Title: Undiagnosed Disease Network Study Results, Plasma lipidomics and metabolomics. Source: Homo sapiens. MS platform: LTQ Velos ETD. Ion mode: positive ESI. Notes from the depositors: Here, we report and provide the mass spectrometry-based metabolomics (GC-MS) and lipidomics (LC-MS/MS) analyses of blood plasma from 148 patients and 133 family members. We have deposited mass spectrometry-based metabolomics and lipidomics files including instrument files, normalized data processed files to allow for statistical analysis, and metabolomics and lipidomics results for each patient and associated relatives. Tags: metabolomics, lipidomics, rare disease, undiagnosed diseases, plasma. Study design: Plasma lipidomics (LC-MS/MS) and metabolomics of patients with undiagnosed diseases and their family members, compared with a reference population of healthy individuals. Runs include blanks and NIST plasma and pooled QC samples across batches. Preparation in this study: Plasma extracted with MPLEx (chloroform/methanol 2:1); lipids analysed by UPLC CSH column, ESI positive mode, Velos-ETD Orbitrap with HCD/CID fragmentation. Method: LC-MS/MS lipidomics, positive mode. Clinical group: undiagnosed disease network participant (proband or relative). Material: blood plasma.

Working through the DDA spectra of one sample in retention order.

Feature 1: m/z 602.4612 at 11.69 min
327.252 999 C19H35O4+
215.127 434 C11H19O4+
111.044 374 C6H7O2+
129.054 311 C6H9O3+
101.059 147 C5H9O2+
321.238 32
197.117 32
147.065 31
133.086 30
465.153 20
243.880 17
177.111 11
291.995 10
-> C33H64NO8+; most likely C33H60O8 as [M+NH4]+. No structure assigned.
Structure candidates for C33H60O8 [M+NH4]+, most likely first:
CCCCC(CC)COC(=O)CCCCC(=O)OCC(C)(C)COC(=O)CCCCC(=O)OCC(CC)CCCC (in silico) 0.11
something else 0.89

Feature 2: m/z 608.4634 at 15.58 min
184.073 999 C5H15NO4P+
104.107 460 C5H14NO+
608.465 292 precursor
590.454 127 C32H65NO6P+ (loss of H2O)
258.110 29
425.399 27
125.000 13
-> [M+H]+ of LPC 24:0, C32H66NO7P (rule-based lipid annotation).

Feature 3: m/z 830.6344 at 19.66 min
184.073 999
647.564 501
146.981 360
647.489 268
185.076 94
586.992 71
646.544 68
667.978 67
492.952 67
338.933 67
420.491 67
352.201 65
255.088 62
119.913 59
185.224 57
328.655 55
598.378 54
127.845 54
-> No annotation.

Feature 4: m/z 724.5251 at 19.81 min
361.274 999 C23H37O3+
364.261 417 C18H39NO4P+
266.284 280 C18H36N+
203.179 245 C15H23+
119.085 184 C9H11+
129.055 143 C6H9O3+
133.101 139 C10H13+
91.054 117 C7H7+
121.101 117 C9H13+
95.085 116 C7H11+
93.070 107 C7H9+
105.070 101 C8H9+
269.226 101 C20H29+
131.085 93 C10H11+
107.085 91 C8H11+
171.117 71 C13H15+
147.117 69 C11H15+
117.070 68 C9H9+
157.101 66 C12H13+
135.117 57 C10H15+
109.101 56 C8H13+
161.132 56 C12H17+
145.101 53 C11H13+
185.132 46 C14H17+
97.064 41 C6H9O+
175.148 39
159.117 35
284.294 33
-> The ion is C41H75NO7P+. Class: Glycerophospholipids.

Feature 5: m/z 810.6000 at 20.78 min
183.992 999 C7H5O4P+•
750.436 801
751.422 265
626.454 140 C35H65NO6P+
630.560 95
749.559 71
792.555 48
627.564 48
184.939 45
791.531 41
648.568 32
625.444 24
524.377 13
-> Lipid PC 38:4 (C46H84NO8P, [M+H]+); chains and positions are not fixed.

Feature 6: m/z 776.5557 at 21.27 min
385.273 999 C25H37O3+
184.073 275 C5H15NO4P+
392.292 275 C20H43NO4P+
294.315 196 C20H40N+
91.054 89 C7H7+
93.070 87 C7H9+
119.085 80 C9H11+
131.085 74 C10H11+
105.070 69 C8H9+
133.101 62 C10H13+
145.101 61 C11H13+
107.085 57 C8H11+
95.085 56 C7H11+
121.101 52 C9H13+
117.070 47 C9H9+
159.117 41 C12H15+
147.117 40 C11H15+
185.077 34
109.101 29
135.117 28
171.117 27
161.132 26
173.132 26
143.085 24
129.070 22
157.101 21
169.101 17
185.132 17
-> The ion is C45H79NO7P+. Class: Glycerophospholipids.

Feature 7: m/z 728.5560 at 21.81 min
337.273 999 C21H37O3+
392.292 162 C20H43NO4P+
294.315 120 C20H40N+
95.085 57 C7H11+
109.101 39
339.289 31
263.237 28
123.117 26
121.101 22
133.101 22
161.132 18
147.117 17
135.117 17
97.101 16
93.070 16
107.085 16
163.148 15
245.226 13
149.132 12
137.133 12
175.148 12
312.326 12
-> The ion is C41H79NO7P+. Class: Glycerophospholipids.

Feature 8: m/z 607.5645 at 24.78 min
607.565 999 precursor
95.085 249 C7H11+
109.101 197 C8H13+
267.268 145 C18H35O+
97.101 141 C7H13+
123.117 129 C9H15+
111.117 86 C8H15+
137.132 67 C10H17+
249.258 39 C18H33+
151.148 25 C11H19+
125.132 21 C9H17+
165.163 13 C12H21+
193.195 11 C14H25+
179.179 10
99.080 6
268.272 6
207.211 6
-> The ion is C39H75O4+. Class: Glycerolipids.
